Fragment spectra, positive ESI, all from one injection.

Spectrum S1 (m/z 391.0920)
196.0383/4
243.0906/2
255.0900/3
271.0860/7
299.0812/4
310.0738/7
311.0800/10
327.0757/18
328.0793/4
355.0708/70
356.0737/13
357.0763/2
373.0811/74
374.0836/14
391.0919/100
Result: Ion C21H15N2O6+, likely [M+H]+ of C21H14N2O6; structure open. Confidence 0.96. It comes off at 2.9 min.
Assigned peaks: 391.0919: C21H15N2O6+ precursor | 373.0811: C21H13N2O5+ (H2O lost) | 355.0708: C21H11N2O4+ (2 H2O lost) | 327.0757: C20H11N2O3+ (CH2O2 + H2O lost) | 311.0800: C20H11N2O2+ (CH4O4 lost) | 299.0812: C19H11N2O2+ (C2H4O4 lost) | 271.0860: C18H11N2O+ (C3H4O5 lost) | 255.0900: C18H11N2+ (C3H4O6 lost)

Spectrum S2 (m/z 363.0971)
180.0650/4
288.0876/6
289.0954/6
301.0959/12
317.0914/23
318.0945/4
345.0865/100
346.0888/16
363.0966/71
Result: Ion C20H15N2O5+, likely [M+H]+ of C20H14N2O5; structure open. Confidence 0.88. It comes off at 2.9 min.
Assigned peaks: 363.0966: C20H15N2O5+ precursor | 345.0865: C20H13N2O4+ (H2O lost) | 317.0914: C19H13N2O3+ (CH2O2 lost) | 301.0959: C19H13N2O2+ (CH2O3 lost) | 289.0954: C18H13N2O2+ (C2H2O3 lost)

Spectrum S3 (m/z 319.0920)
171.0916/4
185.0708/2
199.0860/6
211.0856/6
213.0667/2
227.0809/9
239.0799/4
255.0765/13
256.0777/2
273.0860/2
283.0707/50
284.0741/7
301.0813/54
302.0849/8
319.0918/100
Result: Ion C15H15N2O6+, likely [M+H]+ of C15H14N2O6; structure open. Confidence 0.98. It comes off at 2.9 min.
Assigned peaks: 319.0918: C15H15N2O6+ precursor | 301.0813: C15H13N2O5+ (H2O lost) | 283.0707: C15H11N2O4+ (2 H2O lost) | 273.0860: C14H13N2O4+ (CH2O2 lost) | 255.0765: C14H11N2O3+ (CH2O2 + H2O lost) | 239.0799: C14H11N2O2+ (CH4O4 lost) | 227.0809: C13H11N2O2+ (C2H4O4 lost) | 211.0856: C13H11N2O+ (C2H4O5 lost) | 199.0860: C12H11N2O+ (C3H4O5 lost) | 171.0916: C11H11N2+ (C4H4O6 lost)

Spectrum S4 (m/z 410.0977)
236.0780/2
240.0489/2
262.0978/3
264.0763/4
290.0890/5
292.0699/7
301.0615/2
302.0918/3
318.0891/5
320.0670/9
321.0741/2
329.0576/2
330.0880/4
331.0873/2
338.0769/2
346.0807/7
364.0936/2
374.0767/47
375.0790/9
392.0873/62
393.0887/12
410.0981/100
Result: Ion C20H16N3O7+, likely [M+H]+ of C20H15N3O7; structure open. Confidence 0.95. It comes off at 2.9 min.
Assigned peaks: 410.0981: C20H16N3O7+ precursor | 392.0873: C20H14N3O6+ (H2O lost) | 374.0767: C20H12N3O5+ (2 H2O lost) | 346.0807: C19H12N3O4+ (CH2O2 + H2O lost) | 330.0880: C19H12N3O3+ (CH4O4 lost) | 320.0670: C17H10N3O4+ (C3H6O3 lost) | 302.0918: C18H12N3O2+ (C2H4O5 lost) | 292.0699: C16H10N3O3+ (C4H6O4 lost) | 264.0763: C15H10N3O2+ (C5H6O5 lost) | 262.0978: C16H12N3O+ (C4H4O6 lost)

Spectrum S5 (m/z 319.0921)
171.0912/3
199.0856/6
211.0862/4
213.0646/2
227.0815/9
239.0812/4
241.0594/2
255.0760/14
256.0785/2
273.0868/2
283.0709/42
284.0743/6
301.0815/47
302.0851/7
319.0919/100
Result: Ion C15H15N2O6+, likely [M+H]+ of C15H14N2O6; structure open. Confidence 0.98. It comes off at 3.0 min.
Assigned peaks: 319.0919: C15H15N2O6+ precursor | 301.0815: C15H13N2O5+ (H2O lost) | 283.0709: C15H11N2O4+ (2 H2O lost) | 273.0868: C14H13N2O4+ (CH2O2 lost) | 255.0760: C14H11N2O3+ (CH2O2 + H2O lost) | 239.0812: C14H11N2O2+ (CH4O4 lost) | 227.0815: C13H11N2O2+ (C2H4O4 lost) | 213.0646: C12H9N2O2+ (C3H6O4 lost) | 211.0862: C13H11N2O+ (C2H4O5 lost) | 199.0856: C12H11N2O+ (C3H4O5 lost) | 171.0912: C11H11N2+ (C4H4O6 lost)

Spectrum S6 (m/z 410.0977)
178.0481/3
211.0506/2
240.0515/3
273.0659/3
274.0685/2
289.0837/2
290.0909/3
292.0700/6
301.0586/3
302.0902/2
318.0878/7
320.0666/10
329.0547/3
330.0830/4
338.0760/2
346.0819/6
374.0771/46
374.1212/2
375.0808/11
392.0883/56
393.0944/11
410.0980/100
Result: Ion C20H16N3O7+, likely [M+H]+ of C20H15N3O7; structure open. Confidence 0.96. It comes off at 3.0 min.
Assigned peaks: 410.0980: C20H16N3O7+ precursor | 392.0883: C20H14N3O6+ (H2O lost) | 374.0771: C20H12N3O5+ (2 H2O lost) | 346.0819: C19H12N3O4+ (CH2O2 + H2O lost) | 320.0666: C17H10N3O4+ (C3H6O3 lost) | 318.0878: C18H12N3O3+ (C2H4O4 lost) | 292.0700: C16H10N3O3+ (C4H6O4 lost) | 290.0909: C17H12N3O2+ (C3H4O5 lost) | 273.0659: C17H9N2O2+ (C3H7NO5 lost)

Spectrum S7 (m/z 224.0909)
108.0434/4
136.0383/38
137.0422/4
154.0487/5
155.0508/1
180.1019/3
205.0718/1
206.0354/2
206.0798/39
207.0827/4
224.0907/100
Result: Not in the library, but it fragments like N-Acetyl Mesalazine (CC(=O)Nc1ccc(O)c(C(=O)O)c1) offset by +28.0313 = +C2H4. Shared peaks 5, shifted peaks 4. Likely C11H13NO4, observed as [M+H]+. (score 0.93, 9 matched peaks). It comes off at 3.0 min.
Assigned peaks: 224.0907: C11H14NO4+ precursor | 206.0798: C11H12NO3+ (H2O lost) | 180.1019: C10H14NO2+ (CO2 lost) | 154.0487: C7H8NO3+ (C4H6O lost) | 136.0383: C7H6NO2+ (C4H8O2 lost) | 108.0434: C6H6NO+ (C5H8O3 lost)

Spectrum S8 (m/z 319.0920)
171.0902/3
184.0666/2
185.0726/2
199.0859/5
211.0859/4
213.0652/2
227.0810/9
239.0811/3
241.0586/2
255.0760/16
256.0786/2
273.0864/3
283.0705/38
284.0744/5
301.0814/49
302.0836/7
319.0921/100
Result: Ion C15H15N2O6+, likely [M+H]+ of C15H14N2O6; structure open. Confidence 0.98. It comes off at 3.0 min.
Assigned peaks: 319.0921: C15H15N2O6+ precursor | 301.0814: C15H13N2O5+ (H2O lost) | 283.0705: C15H11N2O4+ (2 H2O lost) | 273.0864: C14H13N2O4+ (CH2O2 lost) | 255.0760: C14H11N2O3+ (CH2O2 + H2O lost) | 239.0811: C14H11N2O2+ (CH4O4 lost) | 227.0810: C13H11N2O2+ (C2H4O4 lost) | 213.0652: C12H9N2O2+ (C3H6O4 lost) | 211.0859: C13H11N2O+ (C2H4O5 lost) | 199.0859: C12H11N2O+ (C3H4O5 lost)

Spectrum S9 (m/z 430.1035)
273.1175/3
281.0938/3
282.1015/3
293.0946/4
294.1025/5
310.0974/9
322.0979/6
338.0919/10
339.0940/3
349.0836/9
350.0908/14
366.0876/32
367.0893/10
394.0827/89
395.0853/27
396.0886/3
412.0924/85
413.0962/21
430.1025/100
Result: Ion C23H16N3O6+, likely [M+H]+ of C23H15N3O6; structure open. Confidence 0.94. It comes off at 3.0 min.
Assigned peaks: 430.1025: C23H16N3O6+ precursor | 412.0924: C23H14N3O5+ (H2O lost) | 394.0827: C23H12N3O4+ (2 H2O lost) | 366.0876: C22H12N3O3+ (CH2O2 + H2O lost) | 350.0908: C22H12N3O2+ (CH4O4 lost) | 338.0919: C21H12N3O2+ (C2H4O4 lost) | 322.0979: C21H12N3O+ (C2H4O5 lost) | 310.0974: C20H12N3O+ (C3H4O5 lost) | 294.1025: C20H12N3+ (C3H4O6 lost) | 293.0946: C22H13O+ (CH3N3O5 lost)

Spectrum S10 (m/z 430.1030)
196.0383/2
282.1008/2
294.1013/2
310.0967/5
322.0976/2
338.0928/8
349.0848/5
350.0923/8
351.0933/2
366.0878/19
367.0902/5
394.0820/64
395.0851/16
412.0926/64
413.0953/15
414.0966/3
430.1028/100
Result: Ion C23H16N3O6+, likely [M+H]+ of C23H15N3O6; structure open. Confidence 0.94. It comes off at 3.0 min.
Assigned peaks: 430.1028: C23H16N3O6+ precursor | 412.0926: C23H14N3O5+ (H2O lost) | 394.0820: C23H12N3O4+ (2 H2O lost) | 366.0878: C22H12N3O3+ (CH2O2 + H2O lost) | 350.0923: C22H12N3O2+ (CH4O4 lost) | 338.0928: C21H12N3O2+ (C2H4O4 lost) | 310.0967: C20H12N3O+ (C3H4O5 lost)

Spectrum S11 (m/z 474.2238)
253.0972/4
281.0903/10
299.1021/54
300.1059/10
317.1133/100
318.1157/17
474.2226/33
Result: Composition C24H32N3O7+; not identified further. Confidence 0.96. It comes off at 3.0 min.
Assigned peaks: 474.2226: C24H32N3O7+ precursor | 317.1133: C16H17N2O5+ (C8H15NO2 lost) | 299.1021: C16H15N2O4+ (C8H17NO3 lost) | 281.0903: C16H13N2O3+ (C8H19NO4 lost)

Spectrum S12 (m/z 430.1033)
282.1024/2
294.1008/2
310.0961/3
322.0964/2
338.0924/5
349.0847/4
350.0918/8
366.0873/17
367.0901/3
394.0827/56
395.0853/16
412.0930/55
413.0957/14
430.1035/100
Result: Ion C23H16N3O6+, likely [M+H]+ of C23H15N3O6; structure open. Confidence 0.94. It comes off at 3.0 min.
Assigned peaks: 430.1035: C23H16N3O6+ precursor | 412.0930: C23H14N3O5+ (H2O lost) | 394.0827: C23H12N3O4+ (2 H2O lost) | 366.0873: C22H12N3O3+ (CH2O2 + H2O lost) | 350.0918: C22H12N3O2+ (CH4O4 lost) | 338.0924: C21H12N3O2+ (C2H4O4 lost) | 310.0961: C20H12N3O+ (C3H4O5 lost)

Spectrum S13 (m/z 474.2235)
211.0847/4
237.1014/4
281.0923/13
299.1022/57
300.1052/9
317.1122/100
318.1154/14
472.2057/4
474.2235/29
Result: Composition C24H32N3O7+; not identified further. Confidence 0.96. It comes off at 3.0 min.
Assigned peaks: 474.2235: C24H32N3O7+ precursor | 317.1122: C16H17N2O5+ (C8H15NO2 lost) | 299.1022: C16H15N2O4+ (C8H17NO3 lost) | 281.0923: C16H13N2O3+ (C8H19NO4 lost) | 237.1014: C15H13N2O+

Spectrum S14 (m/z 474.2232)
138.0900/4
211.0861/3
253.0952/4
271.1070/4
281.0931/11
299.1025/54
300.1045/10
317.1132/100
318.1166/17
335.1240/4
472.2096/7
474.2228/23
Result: Composition C24H32N3O7+; not identified further. Confidence 0.96. It comes off at 3.0 min.
Assigned peaks: 474.2228: C24H32N3O7+ precursor | 317.1132: C16H17N2O5+ (C8H15NO2 lost) | 299.1025: C16H15N2O4+ (C8H17NO3 lost) | 281.0931: C16H13N2O3+ (C8H19NO4 lost) | 271.1070: C15H15N2O3+ | 253.0952: C15H13N2O2+

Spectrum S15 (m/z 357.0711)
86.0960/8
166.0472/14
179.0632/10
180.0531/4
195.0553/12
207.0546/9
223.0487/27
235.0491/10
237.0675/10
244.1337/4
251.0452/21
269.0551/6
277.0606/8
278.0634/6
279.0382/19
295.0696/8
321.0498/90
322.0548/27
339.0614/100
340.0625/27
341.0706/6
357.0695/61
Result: Ion C17H13N2O7+, likely [M+H]+ of C17H12N2O7; structure open. Confidence 0.95. It comes off at 3.0 min.
Assigned peaks: 357.0695: C17H13N2O7+ precursor | 339.0614: C17H11N2O6+ (H2O lost) | 321.0498: C17H9N2O5+ (2 H2O lost) | 295.0696: C16H11N2O4+ (CH2O3 lost) | 277.0606: C16H9N2O3+ (CH4O4 lost) | 269.0551: C14H9N2O4+ (C3H4O3 lost) | 223.0487: C13H7N2O2+ (C4H6O5 lost) | 207.0546: C13H7N2O+ (C4H6O6 lost) | 195.0553: C12H7N2O+ (C5H6O6 lost)

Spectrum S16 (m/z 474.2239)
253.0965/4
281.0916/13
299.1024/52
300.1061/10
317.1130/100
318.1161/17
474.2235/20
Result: Composition C24H32N3O7+; not identified further. Confidence 0.96. It comes off at 3.0 min.
Assigned peaks: 474.2235: C24H32N3O7+ precursor | 317.1130: C16H17N2O5+ (C8H15NO2 lost) | 299.1024: C16H15N2O4+ (C8H17NO3 lost) | 281.0916: C16H13N2O3+ (C8H19NO4 lost) | 253.0965: C15H13N2O2+

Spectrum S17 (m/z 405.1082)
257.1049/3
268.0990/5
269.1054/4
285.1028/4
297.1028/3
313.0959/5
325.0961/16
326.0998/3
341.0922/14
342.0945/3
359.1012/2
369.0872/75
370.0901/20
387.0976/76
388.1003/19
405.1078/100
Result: Ion C22H17N2O6+, likely [M+H]+ of C22H16N2O6; structure open. Confidence 0.91. It comes off at 3.0 min.
Assigned peaks: 405.1078: C22H17N2O6+ precursor | 387.0976: C22H15N2O5+ (H2O lost) | 369.0872: C22H13N2O4+ (2 H2O lost) | 341.0922: C21H13N2O3+ (CH2O2 + H2O lost) | 325.0961: C21H13N2O2+ (CH4O4 lost) | 313.0959: C20H13N2O2+ (C2H4O4 lost) | 297.1028: C20H13N2O+ (C2H4O5 lost) | 285.1028: C19H13N2O+ (C3H4O5 lost) | 269.1054: C19H13N2+ (C3H4O6 lost)

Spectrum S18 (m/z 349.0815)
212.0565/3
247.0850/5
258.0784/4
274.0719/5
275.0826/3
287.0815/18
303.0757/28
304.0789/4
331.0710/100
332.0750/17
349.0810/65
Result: Ion C19H13N2O5+, likely [M+H]+ of C19H12N2O5; structure open. Confidence 0.87. It comes off at 3.0 min.
Assigned peaks: 349.0810: C19H13N2O5+ precursor | 331.0710: C19H11N2O4+ (H2O lost) | 303.0757: C18H11N2O3+ (CH2O2 lost) | 287.0815: C18H11N2O2+ (CH2O3 lost) | 247.0850: C16H11N2O+ (C3H2O4 lost)

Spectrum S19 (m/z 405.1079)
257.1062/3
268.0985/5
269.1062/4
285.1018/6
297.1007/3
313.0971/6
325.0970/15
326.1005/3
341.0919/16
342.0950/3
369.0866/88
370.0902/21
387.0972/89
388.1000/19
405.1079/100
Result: Ion C22H17N2O6+, likely [M+H]+ of C22H16N2O6; structure open. Confidence 0.91. It comes off at 3.1 min.
Assigned peaks: 405.1079: C22H17N2O6+ precursor | 387.0972: C22H15N2O5+ (H2O lost) | 369.0866: C22H13N2O4+ (2 H2O lost) | 341.0919: C21H13N2O3+ (CH2O2 + H2O lost) | 325.0970: C21H13N2O2+ (CH4O4 lost) | 313.0971: C20H13N2O2+ (C2H4O4 lost) | 285.1018: C19H13N2O+ (C3H4O5 lost) | 269.1062: C19H13N2+ (C3H4O6 lost)

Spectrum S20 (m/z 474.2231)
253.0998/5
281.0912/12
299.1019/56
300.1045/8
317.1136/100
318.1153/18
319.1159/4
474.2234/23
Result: Composition C24H32N3O7+; not identified further. Confidence 0.96. It comes off at 3.1 min.
Assigned peaks: 474.2234: C24H32N3O7+ precursor | 317.1136: C16H17N2O5+ (C8H15NO2 lost) | 299.1019: C16H15N2O4+ (C8H17NO3 lost) | 281.0912: C16H13N2O3+ (C8H19NO4 lost) | 253.0998: C20H13+

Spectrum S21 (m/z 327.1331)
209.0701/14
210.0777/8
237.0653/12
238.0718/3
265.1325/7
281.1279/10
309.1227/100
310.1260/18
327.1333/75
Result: Ion C18H19N2O4+, likely [M+H]+ of C18H18N2O4; structure open. Confidence 0.92. It comes off at 3.1 min.
Assigned peaks: 327.1333: C18H19N2O4+ precursor | 309.1227: C18H17N2O3+ (H2O lost) | 281.1279: C17H17N2O2+ (CH2O2 lost) | 265.1325: C17H17N2O+ (CH2O3 lost) | 237.0653: C14H9N2O2+ (C4H10O2 lost) | 209.0701: C13H9N2O+ (C5H10O3 lost)

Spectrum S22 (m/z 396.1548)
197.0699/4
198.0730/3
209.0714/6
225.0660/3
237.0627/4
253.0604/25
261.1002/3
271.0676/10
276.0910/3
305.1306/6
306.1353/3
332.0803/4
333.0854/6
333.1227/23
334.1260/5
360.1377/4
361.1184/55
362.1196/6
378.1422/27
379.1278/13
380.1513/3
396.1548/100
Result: Ion formula probably C21H22N3O5+. Confidence 0.84. It comes off at 3.1 min.
Assigned peaks: 379.1278: C21H19N2O5+ (NH3 lost) | 378.1422: C21H20N3O4+ (H2O lost) | 361.1184: C21H17N2O4+ (H2O + NH3 lost) | 333.1227: C20H17N2O3+ (CH5NO2 lost) | 333.0854: C19H13N2O4+ (C2H9NO lost) | 261.1002: C17H13N2O+ (C4H9NO4 lost) | 253.0604: C14H9N2O3+ (C7H13NO2 lost) | 225.0660: C13H9N2O2+ (C8H13NO3 lost) | 209.0714: C13H9N2O+ (C8H13NO4 lost) | 197.0699: C12H9N2O+ (C9H13NO4 lost)

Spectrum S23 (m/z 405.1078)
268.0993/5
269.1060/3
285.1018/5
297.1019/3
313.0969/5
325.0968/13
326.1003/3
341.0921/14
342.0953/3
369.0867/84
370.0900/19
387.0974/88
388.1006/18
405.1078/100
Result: Ion C22H17N2O6+, likely [M+H]+ of C22H16N2O6; structure open. Confidence 0.92. It comes off at 3.1 min.
Assigned peaks: 405.1078: C22H17N2O6+ precursor | 387.0974: C22H15N2O5+ (H2O lost) | 369.0867: C22H13N2O4+ (2 H2O lost) | 341.0921: C21H13N2O3+ (CH2O2 + H2O lost) | 325.0968: C21H13N2O2+ (CH4O4 lost) | 313.0969: C20H13N2O2+ (C2H4O4 lost) | 285.1018: C19H13N2O+ (C3H4O5 lost)

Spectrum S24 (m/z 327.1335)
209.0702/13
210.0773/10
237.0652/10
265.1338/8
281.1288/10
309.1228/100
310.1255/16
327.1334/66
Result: Ion C18H19N2O4+, likely [M+H]+ of C18H18N2O4; structure open. Confidence 0.92. It comes off at 3.1 min.
Assigned peaks: 327.1334: C18H19N2O4+ precursor | 309.1228: C18H17N2O3+ (H2O lost) | 281.1288: C17H17N2O2+ (CH2O2 lost) | 265.1338: C17H17N2O+ (CH2O3 lost) | 237.0652: C14H9N2O2+ (C4H10O2 lost) | 209.0702: C13H9N2O+ (C5H10O3 lost)

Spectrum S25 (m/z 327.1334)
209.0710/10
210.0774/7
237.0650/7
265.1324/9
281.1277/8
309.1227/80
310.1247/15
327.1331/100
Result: Ion C18H19N2O4+, likely [M+H]+ of C18H18N2O4; structure open. Confidence 0.92. It comes off at 3.1 min.
Assigned peaks: 327.1331: C18H19N2O4+ precursor | 309.1227: C18H17N2O3+ (H2O lost) | 281.1277: C17H17N2O2+ (CH2O2 lost) | 265.1324: C17H17N2O+ (CH2O3 lost) | 237.0650: C14H9N2O2+ (C4H10O2 lost) | 209.0710: C13H9N2O+ (C5H10O3 lost)

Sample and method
Organism or sample type: Homo sapiens
Instrument: maXis
Study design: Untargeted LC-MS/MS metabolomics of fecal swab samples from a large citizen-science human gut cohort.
Clinical group: unhealthy (not otherwise specified)
Extract: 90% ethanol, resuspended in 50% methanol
Material: feces
Dataset: AmericanGut3K dataset
